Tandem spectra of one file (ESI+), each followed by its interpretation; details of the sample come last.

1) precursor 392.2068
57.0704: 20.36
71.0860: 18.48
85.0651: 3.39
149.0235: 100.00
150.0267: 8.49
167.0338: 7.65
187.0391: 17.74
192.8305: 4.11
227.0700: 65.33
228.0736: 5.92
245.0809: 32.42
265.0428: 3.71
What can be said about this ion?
Likely formula C21H26O6 ([M+NH4]+, ion C21H30NO6+). Estimated probability 0.95. Retention 9.4 min.
Annotated peaks: m/z 57.0704 C4H9+ | m/z 71.0860 C5H11+ | m/z 149.0235 C8H5O3+ | m/z 167.0338 C8H7O4+ | m/z 187.0391 C11H7O3+ | m/z 245.0809 C14H13O4+

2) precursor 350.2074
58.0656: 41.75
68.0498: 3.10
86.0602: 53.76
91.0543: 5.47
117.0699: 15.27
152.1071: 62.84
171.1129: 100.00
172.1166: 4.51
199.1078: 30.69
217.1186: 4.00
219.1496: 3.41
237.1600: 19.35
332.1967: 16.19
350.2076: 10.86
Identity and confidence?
Composition C18H28N3O4+; not identified further. Estimated probability 1.00. Retention 9.5 min.
Annotated peaks: m/z 58.0656 C3H8N+ | m/z 86.0602 C4H8NO+ | m/z 91.0543 C7H7+ | m/z 117.0699 C9H9+ | m/z 152.1071 C9H14NO+ | m/z 171.1129 C8H15N2O2+ | m/z 199.1078 C9H15N2O3+ | m/z 217.1186 C9H17N2O4+ | m/z 237.1600 C13H21N2O2+ | m/z 332.1967 C18H26N3O3+ (H2O lost) | m/z 350.2076 C18H28N3O4+ precursor

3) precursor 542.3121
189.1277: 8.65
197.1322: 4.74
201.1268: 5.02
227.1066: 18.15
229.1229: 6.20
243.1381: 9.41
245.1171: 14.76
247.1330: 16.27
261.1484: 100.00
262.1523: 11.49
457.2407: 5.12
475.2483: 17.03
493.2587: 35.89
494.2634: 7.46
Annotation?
Likely formula C31H40O7 ([M+NH4]+, ion C31H44NO7+). Estimated probability 0.98. Retention 9.5 min.
Annotated peaks: m/z 189.1277 C13H17O+ | m/z 197.1322 C15H17+ | m/z 201.1268 C14H17O+ | m/z 227.1066 C15H15O2+ | m/z 229.1229 C15H17O2+ | m/z 243.1381 C16H19O2+ | m/z 245.1171 C15H17O3+ | m/z 247.1330 C15H19O3+ | m/z 261.1484 C16H21O3+ | m/z 475.2483 C30H35O5+ (CH9NO2 lost) | m/z 493.2587 C30H37O6+ (CH7NO lost)

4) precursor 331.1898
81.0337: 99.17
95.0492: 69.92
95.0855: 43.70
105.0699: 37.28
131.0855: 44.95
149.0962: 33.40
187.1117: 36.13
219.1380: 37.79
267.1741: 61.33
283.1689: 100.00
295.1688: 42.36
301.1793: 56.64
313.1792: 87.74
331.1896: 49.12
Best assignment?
Composition C20H27O4+; not identified further. Estimated probability 1.00. Retention 9.5 min.
Annotated peaks: m/z 81.0337 C5H5O+ | m/z 95.0492 C6H7O+ | m/z 95.0855 C7H11+ | m/z 105.0699 C8H9+ | m/z 131.0855 C10H11+ | m/z 149.0962 C10H13O+ | m/z 187.1117 C13H15O+ | m/z 219.1380 C14H19O2+ | m/z 267.1741 C19H23O+ (CH2O2 + H2O lost) | m/z 283.1689 C19H23O2+ (CH4O2 lost) | m/z 295.1688 C20H23O2+ (2 H2O lost) | m/z 301.1793 C19H25O3+ (CH2O lost) | m/z 313.1792 C20H25O3+ (H2O lost) | m/z 331.1896 C20H27O4+ precursor

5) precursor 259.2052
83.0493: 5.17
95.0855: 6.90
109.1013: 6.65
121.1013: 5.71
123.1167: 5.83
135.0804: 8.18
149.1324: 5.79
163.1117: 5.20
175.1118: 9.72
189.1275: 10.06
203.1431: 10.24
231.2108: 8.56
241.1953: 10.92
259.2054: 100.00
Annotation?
Composition C18H27O+; not identified further. Estimated probability 1.00. Retention 9.5 min.
Annotated peaks: m/z 83.0493 C5H7O+ | m/z 95.0855 C7H11+ | m/z 109.1013 C8H13+ | m/z 121.1013 C9H13+ | m/z 123.1167 C9H15+ | m/z 135.0804 C9H11O+ | m/z 149.1324 C11H17+ | m/z 163.1117 C11H15O+ (C7H12 lost) | m/z 175.1118 C12H15O+ (C6H12 lost) | m/z 189.1275 C13H17O+ (C5H10 lost) | m/z 203.1431 C14H19O+ (C4H8 lost) | m/z 231.2108 C17H27+ (CO lost) | m/z 241.1953 C18H25+ (H2O lost) | m/z 259.2054 C18H27O+ precursor

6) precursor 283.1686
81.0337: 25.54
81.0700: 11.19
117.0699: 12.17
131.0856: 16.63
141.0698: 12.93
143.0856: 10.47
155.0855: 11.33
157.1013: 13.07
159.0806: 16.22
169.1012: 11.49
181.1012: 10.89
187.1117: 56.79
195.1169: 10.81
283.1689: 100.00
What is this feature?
Composition C19H23O2+; not identified further. Estimated probability 0.99. Retention 9.5 min.
Annotated peaks: m/z 81.0337 C5H5O+ | m/z 81.0700 C6H9+ | m/z 117.0699 C9H9+ | m/z 131.0856 C10H11+ | m/z 141.0698 C11H9+ | m/z 143.0856 C11H11+ | m/z 155.0855 C12H11+ | m/z 157.1013 C12H13+ | m/z 159.0806 C11H11O+ | m/z 169.1012 C13H13+ | m/z 181.1012 C14H13+ | m/z 187.1117 C13H15O+ (C6H8O lost) | m/z 195.1169 C15H15+ (C4H8O2 lost) | m/z 283.1689 C19H23O2+ precursor

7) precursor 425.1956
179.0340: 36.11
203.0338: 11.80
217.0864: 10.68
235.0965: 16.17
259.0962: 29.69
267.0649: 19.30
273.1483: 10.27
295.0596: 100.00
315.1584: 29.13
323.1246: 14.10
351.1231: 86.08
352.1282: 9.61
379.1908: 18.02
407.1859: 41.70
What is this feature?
Formula only (level 4): ion C25H29O6+; adduct uncertain. Retention 9.6 min.
Annotated peaks: m/z 179.0340 C9H7O4+ | m/z 203.0338 C11H7O4+ | m/z 217.0864 C13H13O3+ | m/z 235.0965 C13H15O4+ | m/z 259.0962 C15H15O4+ | m/z 267.0649 C16H11O4+ | m/z 273.1483 C17H21O3+ | m/z 295.0596 C17H11O5+ | m/z 315.1584 C19H23O4+ | m/z 351.1231 C21H19O5+ (C4H10O lost) | m/z 379.1908 C24H27O4+ (CH2O2 lost) | m/z 407.1859 C25H27O5+ (H2O lost)

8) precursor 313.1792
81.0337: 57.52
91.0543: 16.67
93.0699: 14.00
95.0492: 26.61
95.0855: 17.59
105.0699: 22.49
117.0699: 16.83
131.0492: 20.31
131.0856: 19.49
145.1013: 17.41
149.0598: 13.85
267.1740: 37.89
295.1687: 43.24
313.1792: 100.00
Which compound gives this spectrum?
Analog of 1-Naphthalenecarboxylic acid, 5-[2-(3-furanyl)ethyl]decahydro-1,4a-dimethyl-6-methylene-, (1S,4aS,5R)- (C=C1CCC2C(C)(C(=O)O)CCCC2(C)C1CCc1ccoc1); mass difference -4.0313, -H4. 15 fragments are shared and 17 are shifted. Formula C20H24O3, [M+H]+. Most simply four fewer hydrogens (two more double bonds or rings), position undetermined. The link is tentative. Possibly an in-source product of scan 4. Retention 9.6 min.
Annotated peaks: m/z 81.0337 C5H5O+ | m/z 91.0543 C7H7+ | m/z 93.0699 C7H9+ | m/z 95.0492 C6H7O+ | m/z 95.0855 C7H11+ | m/z 105.0699 C8H9+ | m/z 117.0699 C9H9+ | m/z 131.0492 C9H7O+ | m/z 131.0856 C10H11+ | m/z 145.1013 C11H13+ | m/z 267.1740 C19H23O+ (CH2O2 lost) | m/z 295.1687 C20H23O2+ (H2O lost) | m/z 313.1792 C20H25O3+ precursor

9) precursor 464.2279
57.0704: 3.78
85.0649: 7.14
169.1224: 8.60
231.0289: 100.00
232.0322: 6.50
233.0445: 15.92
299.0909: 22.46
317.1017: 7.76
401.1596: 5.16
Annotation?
Likely formula C24H30O8 ([M+NH4]+, ion C24H34NO8+). Estimated probability 0.99. Retention 9.6 min.
Structure candidates for C24H30O8 [M+NH4]+, most likely first: CCOC(C)(C)C(COc1c2occc2c(OC)c2ccc(=O)oc12)OC(=O)CC(C)C (in silico): 22% | none of these: 78%
Annotated peaks: m/z 85.0649 C5H9O+ | m/z 169.1224 C10H17O2+ | m/z 231.0289 C12H7O5+ | m/z 233.0445 C12H9O5+ | m/z 317.1017 C17H17O6+ | m/z 401.1596 C22H25O7+ (C2H9NO lost)

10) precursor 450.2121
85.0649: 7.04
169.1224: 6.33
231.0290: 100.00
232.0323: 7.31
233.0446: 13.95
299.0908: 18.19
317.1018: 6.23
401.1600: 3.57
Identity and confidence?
Likely formula C23H28O8 ([M+NH4]+, ion C23H32NO8+). Estimated probability 0.97. Retention 9.6 min.
Structure candidates for C23H28O8 [M+NH4]+, most likely first: COc1c2ccoc2c(OCC(OC(=O)CC(C)C)C(C)(C)OC)c2oc(=O)ccc12 (in silico): 19% | none of these: 81%
Annotated peaks: m/z 85.0649 C5H9O+ | m/z 169.1224 C10H17O2+ | m/z 231.0290 C12H7O5+ | m/z 233.0446 C12H9O5+ | m/z 317.1018 C17H17O6+

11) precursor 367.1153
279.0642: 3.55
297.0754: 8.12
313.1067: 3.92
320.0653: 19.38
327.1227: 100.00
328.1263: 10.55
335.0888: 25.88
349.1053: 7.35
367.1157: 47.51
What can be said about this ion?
Likely formula C19H20O6 ([M+Na]+, ion C19H20NaO6+). Estimated probability 0.94. Retention 9.7 min.
Annotated peaks: m/z 297.0754 C17H13O5+ (C2H7NaO lost) | m/z 327.1227 C19H19O5+ (HNaO lost) | m/z 335.0888 C18H16NaO5+ (CH4O lost) | m/z 349.1053 C19H18NaO5+ (H2O lost) | m/z 367.1157 C19H20NaO6+ precursor

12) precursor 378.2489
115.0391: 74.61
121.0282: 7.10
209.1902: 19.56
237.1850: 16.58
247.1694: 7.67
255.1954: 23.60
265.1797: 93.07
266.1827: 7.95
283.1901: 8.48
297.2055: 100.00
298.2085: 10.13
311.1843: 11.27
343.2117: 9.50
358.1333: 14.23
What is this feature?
Level 2: C18H32O7 | [M+NH4]+ | CCCCCCCCCCC(C(=O)O)C(O)(CCC(=O)OC)C(=O)O The spectrum does not place double bonds or branches. Retention 9.7 min.
Annotated peaks: m/z 115.0391 C5H7O3+ | m/z 209.1902 C14H25O+ | m/z 237.1850 C15H25O2+ | m/z 247.1694 C16H23O2+ | m/z 255.1954 C15H27O3+ | m/z 265.1797 C16H25O3+ | m/z 283.1901 C16H27O4+ (C2H9NO3 lost) | m/z 297.2055 C17H29O4+ (CH7NO3 lost) | m/z 343.2117 C18H31O6+ (H2O + NH3 lost)

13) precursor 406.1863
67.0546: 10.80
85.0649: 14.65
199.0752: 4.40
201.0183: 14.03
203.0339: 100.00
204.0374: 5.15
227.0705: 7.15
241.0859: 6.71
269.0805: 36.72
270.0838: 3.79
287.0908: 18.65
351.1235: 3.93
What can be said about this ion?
Formula C21H24O7, ion [M+NH4]+. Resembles Heraclenol 2'-(3-methylbutanoate) (CC(C)CC(=O)OC(COc1c2occc2cc2ccc(=O)oc12)C(C)(C)O) but not peak for peak; possibly an isomer. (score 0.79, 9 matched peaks). Retention 9.8 min.
Annotated peaks: m/z 85.0649 C5H9O+ | m/z 199.0752 C13H11O2+ | m/z 203.0339 C11H7O4+ | m/z 227.0705 C14H11O3+ | m/z 241.0859 C15H13O3+ | m/z 287.0908 C16H15O5+

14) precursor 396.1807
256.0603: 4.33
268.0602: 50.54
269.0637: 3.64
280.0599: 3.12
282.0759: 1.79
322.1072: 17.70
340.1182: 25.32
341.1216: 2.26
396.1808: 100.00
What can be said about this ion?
Likely formula C23H25NO5 ([M+H]+, ion C23H26NO5+). Estimated probability 0.87. Retention 9.8 min.
Annotated peaks: m/z 256.0603 C14H10NO4+ | m/z 268.0602 C15H10NO4+ | m/z 280.0599 C16H10NO4+ | m/z 322.1072 C19H16NO4+ (C4H10O lost) | m/z 340.1182 C19H18NO5+ (C4H8 lost) | m/z 396.1808 C23H26NO5+ precursor

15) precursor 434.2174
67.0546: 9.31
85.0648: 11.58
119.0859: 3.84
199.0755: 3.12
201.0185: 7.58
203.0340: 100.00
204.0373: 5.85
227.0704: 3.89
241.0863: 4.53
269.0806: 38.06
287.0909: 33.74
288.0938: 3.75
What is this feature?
Likely formula C23H28O7 ([M+NH4]+, ion C23H32NO7+). Likely class: Coumarins and derivatives. Estimated probability 0.99. Retention 9.8 min.
Structure candidates for C23H28O7 [M+NH4]+, most likely first: CCOC(C)(C)C(COc1c2occc2cc2ccc(=O)oc12)OC(=O)CC(C)C (in silico): 17% | none of these: 83%
Annotated peaks: m/z 67.0546 C5H7+ | m/z 85.0648 C5H9O+ | m/z 203.0340 C11H7O4+ | m/z 241.0863 C15H13O3+ | m/z 287.0909 C16H15O5+

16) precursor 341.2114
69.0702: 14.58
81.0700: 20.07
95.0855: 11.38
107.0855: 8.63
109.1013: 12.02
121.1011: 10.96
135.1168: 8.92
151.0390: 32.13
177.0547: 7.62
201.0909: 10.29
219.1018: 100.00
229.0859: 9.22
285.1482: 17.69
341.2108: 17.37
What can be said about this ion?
Composition C22H29O3+; not identified further. Estimated probability 1.00. Retention 9.8 min.
Annotated peaks: m/z 69.0702 C5H9+ | m/z 81.0700 C6H9+ | m/z 95.0855 C7H11+ | m/z 107.0855 C8H11+ | m/z 109.1013 C8H13+ | m/z 121.1011 C9H13+ | m/z 135.1168 C10H15+ | m/z 151.0390 C8H7O3+ | m/z 177.0547 C10H9O3+ | m/z 201.0909 C13H13O2+ | m/z 219.1018 C13H15O3+ | m/z 229.0859 C14H13O3+ | m/z 285.1482 C18H21O3+ (C4H8 lost) | m/z 341.2108 C22H29O3+ precursor

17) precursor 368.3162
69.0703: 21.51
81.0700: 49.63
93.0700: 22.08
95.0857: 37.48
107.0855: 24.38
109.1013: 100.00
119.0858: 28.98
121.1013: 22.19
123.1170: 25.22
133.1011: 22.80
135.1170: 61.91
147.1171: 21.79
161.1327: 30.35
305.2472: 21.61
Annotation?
Likely formula C22H38O3 ([M+NH4]+, ion C22H42NO3+). Estimated probability 0.95. Retention 9.8 min.
Annotated peaks: m/z 69.0703 C5H9+ | m/z 81.0700 C6H9+ | m/z 93.0700 C7H9+ | m/z 95.0857 C7H11+ | m/z 107.0855 C8H11+ | m/z 109.1013 C8H13+ | m/z 119.0858 C9H11+ | m/z 121.1013 C9H13+ | m/z 123.1170 C9H15+ | m/z 133.1011 C10H13+ | m/z 135.1170 C10H15+ | m/z 147.1171 C11H15+ | m/z 161.1327 C12H17+ | m/z 305.2472 C20H33O2+ (C2H9NO lost)

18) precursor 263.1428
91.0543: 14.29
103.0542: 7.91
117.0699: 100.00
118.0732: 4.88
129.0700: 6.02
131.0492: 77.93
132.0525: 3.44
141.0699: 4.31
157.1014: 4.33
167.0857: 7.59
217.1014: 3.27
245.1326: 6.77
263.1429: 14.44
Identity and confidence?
Composition C19H19O+; not identified further. Estimated probability 1.00. Retention 9.8 min.
Structure candidates, most likely first: O=C(C=Cc1ccccc1)CCC=Cc1ccccc1 as [M+H]+ (in silico): 15% | 5-hydroxy-1,7-diphenylhept-1-en-3-one, O=C(C=Cc1ccccc1)CC(O)CCc1ccccc1 as [M+H-H2O]+: 7% | none of these: 78%
Annotated peaks: m/z 91.0543 C7H7+ | m/z 103.0542 C8H7+ | m/z 117.0699 C9H9+ | m/z 129.0700 C10H9+ | m/z 131.0492 C9H7O+ | m/z 141.0699 C11H9+ | m/z 157.1014 C12H13+ | m/z 167.0857 C13H11+ (C6H8O lost) | m/z 245.1326 C19H17+ (H2O lost) | m/z 263.1429 C19H19O+ precursor

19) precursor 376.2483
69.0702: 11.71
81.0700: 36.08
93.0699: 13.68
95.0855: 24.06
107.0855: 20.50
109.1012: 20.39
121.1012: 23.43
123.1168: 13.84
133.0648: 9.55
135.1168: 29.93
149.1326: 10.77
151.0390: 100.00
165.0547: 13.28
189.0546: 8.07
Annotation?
Formula C22H30O4, ion [M+NH4]+. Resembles 4-hydroxy-3-[(2E,6E)-4-hydroxy-3,7,11-trimethyldodeca-2,6,10-trienyl]benzoic acid (CC(C)=CCCC(C)=CCC(O)C(C)=CCc1cc(C(=O)O)ccc1O) but not peak for peak; possibly an isomer. Retention 9.9 min.
Annotated peaks: m/z 81.0700 C6H9+ | m/z 93.0699 C7H9+ | m/z 95.0855 C7H11+ | m/z 107.0855 C8H11+ | m/z 109.1012 C8H13+ | m/z 121.1012 C9H13+ | m/z 123.1168 C9H15+ | m/z 133.0648 C9H9O+ | m/z 135.1168 C10H15+ | m/z 149.1326 C11H17+ | m/z 151.0390 C8H7O3+ | m/z 165.0547 C9H9O3+ | m/z 189.0546 C11H9O3+

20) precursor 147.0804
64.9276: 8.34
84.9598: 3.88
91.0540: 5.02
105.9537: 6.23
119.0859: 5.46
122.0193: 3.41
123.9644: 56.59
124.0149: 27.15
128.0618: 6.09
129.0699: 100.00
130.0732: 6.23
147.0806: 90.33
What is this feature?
Composition C10H11O+; not identified further. Estimated probability 1.00. Retention 9.9 min.
Structure candidates for C10H10O [M+H]+, most likely first: 2-Tetralone, O=C1CCc2ccccc2C1: 15% | none of these: 85%
Annotated peaks: m/z 91.0540 C7H7+ (C3H4O lost) | m/z 119.0859 C9H11+ (CO lost) | m/z 129.0699 C10H9+ (H2O lost) | m/z 147.0806 C10H11O+ precursor

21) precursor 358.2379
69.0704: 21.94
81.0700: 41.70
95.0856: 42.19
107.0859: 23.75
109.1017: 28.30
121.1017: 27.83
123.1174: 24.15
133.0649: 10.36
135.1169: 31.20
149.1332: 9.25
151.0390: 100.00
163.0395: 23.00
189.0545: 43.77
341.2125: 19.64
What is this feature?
Likely formula C22H28O3 ([M+NH4]+, ion C22H32NO3+). Estimated probability 0.87. Retention 9.9 min.
Structure candidates for C22H28O3 [M+NH4]+, most likely first: Piperochromenoic acid, CC(C)=CCCC(C)=CCCC1(C)C=Cc2cc(C(=O)O)ccc2O1: 29% | Gaudichaudianic Acid, CC(C)=CCCC1(C)C=Cc2cc(C(=O)O)cc(CC=C(C)C)c2O1: 4% | none of these: 67%
Annotated peaks: m/z 69.0704 C5H9+ | m/z 81.0700 C6H9+ | m/z 95.0856 C7H11+ | m/z 107.0859 C8H11+ | m/z 109.1017 C8H13+ | m/z 121.1017 C9H13+ | m/z 123.1174 C9H15+ | m/z 133.0649 C9H9O+ | m/z 135.1169 C10H15+ | m/z 149.1332 C11H17+ | m/z 151.0390 C8H7O3+ | m/z 163.0395 C9H7O3+ | m/z 189.0545 C11H9O3+ | m/z 341.2125 C22H29O3+ (NH3 lost)

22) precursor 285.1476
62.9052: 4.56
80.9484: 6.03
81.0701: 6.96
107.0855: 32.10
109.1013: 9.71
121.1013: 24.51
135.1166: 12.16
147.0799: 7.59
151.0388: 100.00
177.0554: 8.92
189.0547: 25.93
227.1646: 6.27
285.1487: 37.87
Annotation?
Composition C18H21O3+; not identified further. Estimated probability 0.97. Retention 9.9 min.
Annotated peaks: m/z 81.0701 C6H9+ | m/z 107.0855 C8H11+ | m/z 109.1013 C8H13+ | m/z 121.1013 C9H13+ | m/z 135.1166 C10H15+ | m/z 147.0799 C10H11O+ | m/z 151.0388 C8H7O3+ | m/z 177.0554 C10H9O3+ | m/z 189.0547 C11H9O3+ (C7H12 lost) | m/z 285.1487 C18H21O3+ precursor

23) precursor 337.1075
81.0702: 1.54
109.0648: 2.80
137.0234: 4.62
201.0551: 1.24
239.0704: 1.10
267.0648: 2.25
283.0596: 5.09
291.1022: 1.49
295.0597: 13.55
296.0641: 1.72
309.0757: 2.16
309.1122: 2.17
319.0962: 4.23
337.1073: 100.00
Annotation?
Formula C20H16O5, ion [M+H]+. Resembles Glabrone (c1(=O)c(-c2ccc3c(c2O)C=CC(C)(C)O3)coc2cc(O)ccc12) but not peak for peak; possibly an isomer. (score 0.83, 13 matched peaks). Retention 9.9 min.
Annotated peaks: m/z 81.0702 C6H9+ | m/z 109.0648 C7H9O+ | m/z 137.0234 C7H5O3+ | m/z 201.0551 C12H9O3+ | m/z 239.0704 C15H11O3+ (C5H6O2 lost) | m/z 267.0648 C16H11O4+ (C4H6O lost) | m/z 283.0596 C16H11O5+ (C4H6 lost) | m/z 291.1022 C19H15O3+ (CH2O2 lost) | m/z 295.0597 C17H11O5+ (C3H6 lost) | m/z 309.0757 C18H13O5+ (C2H4 lost) | m/z 309.1122 C19H17O4+ (CO lost) | m/z 319.0962 C20H15O4+ (H2O lost) | m/z 337.1073 C20H17O5+ precursor

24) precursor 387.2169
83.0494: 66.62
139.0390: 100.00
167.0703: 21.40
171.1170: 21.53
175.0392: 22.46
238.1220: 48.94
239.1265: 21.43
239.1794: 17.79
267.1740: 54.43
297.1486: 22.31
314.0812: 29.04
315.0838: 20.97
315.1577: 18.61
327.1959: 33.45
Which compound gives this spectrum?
Likely formula C23H30O5 ([M+H]+, ion C23H31O5+). Estimated probability 0.93. Retention 9.9 min.
Structure candidates for C23H30O5 [M+H]+, most likely first: Nordeoxyverrucosidin, COc1cc(=O)oc(C(C)=CC(C)=CC(C)=CC2(C)OC(C)C3(C)OC23)c1C: 22% | COc1cc(=O)oc(C=CC=CC=CC(C)=CC2(C)CC(C)(O)C(C)O2)c1C (in silico): 3% | none of these: 75%
Annotated peaks: m/z 83.0494 C5H7O+ | m/z 139.0390 C7H7O3+ | m/z 167.0703 C9H11O3+ | m/z 171.1170 C13H15+ | m/z 175.0392 C10H7O3+ | m/z 239.1794 C18H23+ | m/z 267.1740 C19H23O+ | m/z 297.1486 C19H21O3+ (C4H10O2 lost) | m/z 327.1959 C21H27O3+ (C2H4O2 lost)

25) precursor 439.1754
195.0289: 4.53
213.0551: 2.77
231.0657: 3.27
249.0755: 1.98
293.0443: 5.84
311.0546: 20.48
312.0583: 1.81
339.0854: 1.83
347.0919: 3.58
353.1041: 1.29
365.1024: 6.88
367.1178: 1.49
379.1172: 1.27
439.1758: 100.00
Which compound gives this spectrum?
Likely formula C25H26O7 ([M+H]+, ion C25H27O7+). Estimated probability 0.98. Retention 9.9 min.
Annotated peaks: m/z 195.0289 C9H7O5+ | m/z 213.0551 C13H9O3+ | m/z 231.0657 C13H11O4+ | m/z 249.0755 C13H13O5+ | m/z 293.0443 C17H9O5+ | m/z 311.0546 C17H11O6+ | m/z 339.0854 C19H15O6+ | m/z 365.1024 C21H17O6+ (C4H10O lost) | m/z 367.1178 C21H19O6+ (C4H8O lost) | m/z 379.1172 C22H19O6+ (C3H8O lost) | m/z 439.1758 C25H27O7+ precursor

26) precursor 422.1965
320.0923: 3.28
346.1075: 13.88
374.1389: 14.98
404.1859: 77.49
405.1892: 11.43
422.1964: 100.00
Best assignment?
Likely formula C25H27NO5 ([M+H]+, ion C25H28NO5+). Estimated probability 0.83. Retention 9.9 min.
Annotated peaks: m/z 320.0923 C19H14NO4+ | m/z 374.1389 C23H20NO4+ (C2H8O lost) | m/z 404.1859 C25H26NO4+ (H2O lost) | m/z 422.1964 C25H28NO5+ precursor

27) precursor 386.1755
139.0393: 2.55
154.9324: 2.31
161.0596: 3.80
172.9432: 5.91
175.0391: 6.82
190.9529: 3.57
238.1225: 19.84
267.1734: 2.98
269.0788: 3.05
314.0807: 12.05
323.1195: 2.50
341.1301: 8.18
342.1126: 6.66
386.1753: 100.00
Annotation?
Unassigned. Retention 9.9 min.

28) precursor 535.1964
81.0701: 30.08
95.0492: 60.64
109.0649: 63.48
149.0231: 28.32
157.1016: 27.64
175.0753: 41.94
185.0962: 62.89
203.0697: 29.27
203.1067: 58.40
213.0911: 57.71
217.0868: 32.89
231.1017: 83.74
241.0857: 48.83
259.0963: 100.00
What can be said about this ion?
Composition C30H31O9+; not identified further. Estimated probability 0.98. Retention 10.0 min.
Annotated peaks: m/z 81.0701 C6H9+ | m/z 95.0492 C6H7O+ | m/z 109.0649 C7H9O+ | m/z 149.0231 C8H5O3+ | m/z 157.1016 C12H13+ | m/z 175.0753 C11H11O2+ | m/z 185.0962 C13H13O+ | m/z 203.0697 C12H11O3+ | m/z 203.1067 C13H15O2+ | m/z 213.0911 C14H13O2+ | m/z 217.0868 C13H13O3+ | m/z 231.1017 C14H15O3+ | m/z 241.0857 C15H13O3+ | m/z 259.0963 C15H15O4+

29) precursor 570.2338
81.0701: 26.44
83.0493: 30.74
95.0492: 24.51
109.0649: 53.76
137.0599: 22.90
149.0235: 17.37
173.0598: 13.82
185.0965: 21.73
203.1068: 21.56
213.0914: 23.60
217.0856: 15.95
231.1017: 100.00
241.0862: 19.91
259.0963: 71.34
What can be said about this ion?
Likely formula C30H32O10 ([M+NH4]+, ion C30H36NO10+). Estimated probability 0.96. Retention 10.0 min.
Structure candidates for C30H32O10 [M+NH4]+, most likely first: CC(C)=CC(O)C12OC1C(=O)C1=C(C2=O)C2OC(C)C1C1C(C)OC=C3C(=O)C4(C(O)C=C(C)C)OC4C(=O)C321: 30% | CC(C)=CC(O)C12OC1C(=O)C1=C(C2=O)C2C(C)OC1C13C(=O)C4(C(O)C=C(C)C)OC4C(=O)C1=COC(C)C23: 15% | CC(C)=CC(O)C12OC1C(=O)C1=C(C2=O)C2C(C)OC1C13C(=O)C4OC4(C(O)C=C(C)C)C(=O)C1=COC(C)C23 (in silico): 3% | none of these: 52%
Annotated peaks: m/z 81.0701 C6H9+ | m/z 83.0493 C5H7O+ | m/z 95.0492 C6H7O+ | m/z 109.0649 C7H9O+ | m/z 137.0599 C8H9O2+ | m/z 149.0235 C8H5O3+ | m/z 173.0598 C11H9O2+ | m/z 185.0965 C13H13O+ | m/z 203.1068 C13H15O2+ | m/z 213.0914 C14H13O2+ | m/z 217.0856 C13H13O3+ | m/z 231.1017 C14H15O3+ | m/z 241.0862 C15H13O3+ | m/z 259.0963 C15H15O4+

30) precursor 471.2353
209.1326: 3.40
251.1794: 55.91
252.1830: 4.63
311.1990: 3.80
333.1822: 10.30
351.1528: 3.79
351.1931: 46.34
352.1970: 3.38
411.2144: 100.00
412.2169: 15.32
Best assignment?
Likely formula C25H36O7 ([M+Na]+, ion C25H36NaO7+). Estimated probability 0.98. Retention 10.0 min.
Annotated peaks: m/z 251.1794 C19H23+ | m/z 333.1822 C21H26NaO2+ | m/z 351.1931 C21H28NaO3+ | m/z 411.2144 C23H32NaO5+ (C2H4O2 lost)

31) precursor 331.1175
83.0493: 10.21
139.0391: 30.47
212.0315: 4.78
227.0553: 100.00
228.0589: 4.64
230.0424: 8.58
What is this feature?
Likely formula C18H18O6 ([M+H]+, ion C18H19O6+). Estimated probability 0.85. Retention 10.0 min.
Annotated peaks: m/z 83.0493 C5H7O+ | m/z 139.0391 C7H7O3+ | m/z 227.0553 C10H11O6+

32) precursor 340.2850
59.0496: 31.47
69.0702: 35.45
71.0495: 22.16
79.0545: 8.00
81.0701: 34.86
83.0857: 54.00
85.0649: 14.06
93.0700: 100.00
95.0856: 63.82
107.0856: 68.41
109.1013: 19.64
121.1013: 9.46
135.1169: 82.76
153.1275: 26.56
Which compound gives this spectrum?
Likely formula C20H34O3 ([M+NH4]+, ion C20H38NO3+). Estimated probability 0.94. Retention 10.0 min.
Annotated peaks: m/z 59.0496 C3H7O+ | m/z 69.0702 C5H9+ | m/z 71.0495 C4H7O+ | m/z 79.0545 C6H7+ | m/z 81.0701 C6H9+ | m/z 83.0857 C6H11+ | m/z 85.0649 C5H9O+ | m/z 93.0700 C7H9+ | m/z 95.0856 C7H11+ | m/z 107.0856 C8H11+ | m/z 109.1013 C8H13+ | m/z 121.1013 C9H13+ | m/z 135.1169 C10H15+ | m/z 153.1275 C10H17O+

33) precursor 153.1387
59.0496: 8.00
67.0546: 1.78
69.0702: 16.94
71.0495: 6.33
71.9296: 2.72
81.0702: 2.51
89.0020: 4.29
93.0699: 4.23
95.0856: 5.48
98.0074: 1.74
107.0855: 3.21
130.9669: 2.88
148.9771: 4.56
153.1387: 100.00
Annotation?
Composition C9H17N2+; not identified further. Estimated probability 0.96. Retention 10.0 min.
Annotated peaks: m/z 67.0546 C5H7+ (C4H10N2 lost) | m/z 69.0702 C5H9+ (C4H8N2 lost) | m/z 81.0702 C6H9+ (C3H8N2 lost) | m/z 93.0699 C7H9+ (C2H8N2 lost) | m/z 95.0856 C7H11+ (C2H6N2 lost) | m/z 107.0855 C8H11+ (CH6N2 lost) | m/z 153.1387 C9H17N2+ precursor

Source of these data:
Instrument: Q-Exactive plus
Study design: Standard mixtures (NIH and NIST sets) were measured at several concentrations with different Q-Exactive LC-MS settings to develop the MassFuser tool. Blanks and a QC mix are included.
Run details: method: MS1 resolution 35K, TOP4; run type: standard; dose: concentration level 1; material: NIH standard mixture
Project: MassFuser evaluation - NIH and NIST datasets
